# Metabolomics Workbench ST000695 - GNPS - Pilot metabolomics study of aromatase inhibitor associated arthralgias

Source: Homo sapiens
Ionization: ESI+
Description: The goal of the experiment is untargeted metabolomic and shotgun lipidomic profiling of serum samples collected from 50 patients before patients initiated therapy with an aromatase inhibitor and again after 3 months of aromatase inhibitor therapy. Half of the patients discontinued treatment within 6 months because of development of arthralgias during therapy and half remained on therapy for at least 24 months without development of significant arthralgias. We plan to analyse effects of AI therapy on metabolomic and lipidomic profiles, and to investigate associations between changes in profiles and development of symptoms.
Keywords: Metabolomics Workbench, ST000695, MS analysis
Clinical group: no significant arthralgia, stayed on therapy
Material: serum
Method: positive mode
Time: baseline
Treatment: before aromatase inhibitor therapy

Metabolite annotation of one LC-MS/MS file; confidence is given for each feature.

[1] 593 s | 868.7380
868.737|100 C55H98NO6+ (precursor), 865.948|2, 851.714|46 C55H95O6+ (loss of NH3), 833.702|6 C55H93O5+ (loss of H2O + NH3), 623.502|3 C41H67O4+, 601.519|3 C39H69O4+, 599.504|20 C39H67O4+, 597.489|52 C39H65O4+, 595.473|12 C39H63O4+, 575.504|4 C37H67O4+, 573.488|66 C37H65O4+, 571.473|59 C37H63O4+, 569.457|6 C37H61O4+, 547.472|4 C35H63O4+, 337.274|3 C21H37O3+, 317.248|2, 311.258|2, 263.238|2, 261.222|5 C18H29O+, 243.211|2
-> Lipid: TG 52:6 (C55H94O6, [M+NH4]+). Only the total of carbons and double bonds is known.

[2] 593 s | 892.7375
892.738|100 C57H98NO6+ (precursor), 889.855|1, 875.711|9 C57H95O6+ (loss of NH3), 857.697|1, 649.518|1, 647.504|5 C43H67O4+, 625.518|1 C41H69O4+, 623.504|2 C41H67O4+, 621.488|4 C41H65O4+, 619.528|1 C39H71O5+, 619.469|1 C41H63O4+, 605.546|1, 601.521|1, 599.501|1 C39H67O4+, 597.488|3 C39H65O4+, 595.472|6 C39H63O4+, 593.511|1, 593.459|1, 591.500|1, 577.514|1, 573.487|7 C37H65O4+, 571.472|11 C37H63O4+, 547.472|21 C35H63O4+, 545.456|1 C35H61O4+, 337.276|1 C21H37O3+, 313.276|1, 311.242|2, 293.225|1, 287.237|1, 285.242|2 C17H33O3+, 269.227|1, 203.180|1
-> triacylglycerol; TG 54:8; C57H94O6; [M+NH4]+. Only the total of carbons and double bonds is known.

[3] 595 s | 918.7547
918.752|100 C59H100NO6+ (precursor), 915.789|1, 901.727|10 C59H97O6+ (loss of NH3), 883.719|1 C59H95O5+ (loss of H2O + NH3), 647.500|7 C43H67O4+, 645.486|1 C43H65O4+, 625.515|1 C41H69O4+, 623.501|7 C41H67O4+, 621.488|8 C41H65O4+, 619.525|1, 619.470|1 C41H63O4+, 599.502|7 C39H67O4+, 597.488|21 C39H65O4+, 595.470|1, 573.488|21 C37H65O4+, 571.471|2 C37H63O4+, 361.274|1, 339.290|1, 337.274|2 C21H37O3+, 335.258|1, 311.254|3, 293.228|1, 287.237|1 C20H31O+, 285.221|1, 269.226|1 C20H29+, 203.178|1 C15H23+
-> Level 3: TG 56:9 | C59H96O6 | [M+NH4]+. Only the total of carbons and double bonds is known.

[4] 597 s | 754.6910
754.692|100 C46H92NO6+ (precursor), 752.246|2, 565.512|3, 551.498|3, 537.492|21, 523.474|16 C33H63O4+, 509.456|48 C32H61O4+, 495.441|39 C31H59O4+, 481.425|35 C30H57O4+, 467.412|9 C29H55O4+, 239.237|1, 225.215|1, 211.204|1
-> [M+NH4]+ of TG 43:0, C46H88O6 (rule-based lipid annotation). Sum composition; the individual chains are not resolved.

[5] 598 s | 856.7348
856.740|100 C54H98NO6+ (precursor), 839.713|12 C54H95O6+ (loss of NH3), 838.806|1, 821.705|2 C54H93O5+ (loss of H2O + NH3), 617.516|1, 601.517|1 C39H69O4+, 599.504|15 C39H67O4+, 597.488|14 C39H65O4+, 587.504|2 C38H67O4+, 585.486|4 C38H65O4+, 583.475|1 C38H63O4+, 575.503|4 C37H67O4+, 573.486|2 C37H65O4+, 571.471|3 C37H63O4+, 563.502|1, 561.488|19 C36H65O4+, 559.472|22 C36H63O4+, 557.456|2 C36H61O4+, 535.472|1 C34H63O4+, 337.275|2 C21H37O3+, 299.258|1, 263.237|1, 261.222|1 C18H29O+
-> triacylglycerol; TG 51:5; C54H94O6; [M+NH4]+. Only the total of carbons and double bonds is known.

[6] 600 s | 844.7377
844.735|74 C53H98NO6+ (precursor), 842.024|6, 827.710|66 C53H95O6+ (loss of NH3), 809.702|11 C53H93O5+ (loss of H2O + NH3), 601.517|18 C39H69O4+, 599.501|85 C39H67O4+, 575.503|12 C37H67O4+, 573.486|72 C37H65O4+, 571.472|35 C37H63O4+, 549.487|48 C35H65O4+, 547.470|100 C35H63O4+, 545.456|40 C35H61O4+, 521.454|2, 337.274|3, 319.263|2, 311.258|3, 285.243|3, 263.238|8 C18H31O+, 261.222|6 C18H29O+, 245.227|3, 237.222|2, 211.206|2
-> triacylglycerol; TG 50:4; C53H94O6; [M+NH4]+.

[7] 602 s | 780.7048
780.709|100 C48H94NO6+ (precursor), 778.222|1, 762.785|1, 762.751|2, 745.651|1, 745.616|2, 744.762|1, 721.480|2, 721.434|1, 597.500|1, 591.554|2, 577.525|3, 565.529|1, 565.506|2, 563.505|11 C36H67O4+, 551.496|2, 549.510|1, 549.484|5, 537.518|1, 537.487|7 C34H65O4+, 535.474|23 C34H63O4+, 523.470|13 C33H63O4+, 521.457|18 C33H61O4+, 509.457|24 C32H61O4+, 507.442|22 C32H59O4+, 495.442|8 C31H59O4+, 493.431|3, 481.425|10 C30H57O4+, 299.253|1, 285.241|1 C17H33O3+, 271.227|1, 239.233|1, 239.041|1, 227.176|1, 184.072|1, 71.092|1
-> [M+NH4]+ of TG 45:1, C48H90O6 (rule-based lipid annotation). Only the total of carbons and double bonds is known.

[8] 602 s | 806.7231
806.723|100 C50H96NO6+ (precursor), 804.149|1, 789.694|1 C50H93O6+ (loss of NH3), 788.787|1, 771.684|1, 603.531|1, 589.520|5 C38H69O4+, 577.510|1, 575.503|5 C37H67O4+, 563.501|6 C36H67O4+, 561.488|23 C36H65O4+, 550.557|1 C36H72NO2+, 549.485|4 C35H65O4+, 547.472|25 C35H63O4+, 537.492|1, 535.471|19 C34H63O4+, 533.458|11 C34H61O4+, 523.473|1, 522.520|1, 521.457|11 C33H61O4+, 519.439|2 C33H59O4+, 509.455|25 C32H61O4+, 507.441|13 C32H59O4+, 313.272|1, 263.236|1, 184.072|1
-> Lipid: TG 47:2 (C50H92O6, [M+NH4]+).

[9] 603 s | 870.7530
870.754|82 C55H100NO6+ (precursor), 867.959|6, 853.729|83 C55H97O6+ (loss of NH3), 835.721|14 C55H95O5+ (loss of H2O + NH3), 625.520|3, 601.519|15 C39H69O4+, 599.503|87 C39H67O4+, 597.489|49 C39H65O4+, 575.504|59 C37H67O4+, 573.488|100 C37H65O4+, 571.474|40 C37H63O4+, 547.474|4, 337.275|5 C21H37O3+, 319.265|2, 317.248|3, 311.260|4, 263.238|7 C18H31O+, 261.223|8 C18H29O+, 245.227|3, 237.222|3
-> [M+NH4]+ of TG 52:5, C55H96O6 (rule-based lipid annotation). Sum composition; the individual chains are not resolved.

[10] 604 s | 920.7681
920.768|100 C59H102NO6+ (precursor), 917.807|2, 903.745|25 C59H99O6+ (loss of NH3), 885.729|2 C59H97O5+ (loss of H2O + NH3), 649.518|3 C43H69O4+, 647.502|3 C43H67O4+, 625.518|9 C41H69O4+, 623.503|29 C41H67O4+, 621.489|10 C41H65O4+, 601.519|23 C39H69O4+, 599.504|52 C39H67O4+, 597.488|3 C39H65O4+, 573.489|8 C37H65O4+, 339.289|3 C21H39O3+, 337.275|6 C21H37O3+, 287.237|4 C20H31O+, 285.222|1, 269.227|2 C20H29+, 263.237|1, 203.180|2 C15H23+
-> [M+NH4]+ of TG 56:8, C59H98O6 (rule-based lipid annotation).

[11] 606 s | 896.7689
896.768|90 C57H102NO6+ (precursor), 893.886|5, 879.743|85 C57H99O6+ (loss of NH3), 861.734|11 C57H97O5+ (loss of H2O + NH3), 625.519|7 C41H69O4+, 603.534|2, 601.518|65 C39H69O4+, 599.502|100 C39H67O4+, 597.488|65 C39H65O4+, 575.500|2, 573.488|6 C37H65O4+, 339.291|3, 337.275|5 C21H37O3+, 317.249|2, 263.238|6 C18H31O+, 261.223|6 C18H29O+
-> Lipid: TG 54:6 (C57H98O6, [M+NH4]+).

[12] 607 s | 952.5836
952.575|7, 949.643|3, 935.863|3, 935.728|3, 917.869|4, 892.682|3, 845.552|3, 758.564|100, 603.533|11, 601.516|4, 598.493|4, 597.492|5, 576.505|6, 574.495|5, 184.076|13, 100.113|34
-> Unknown.
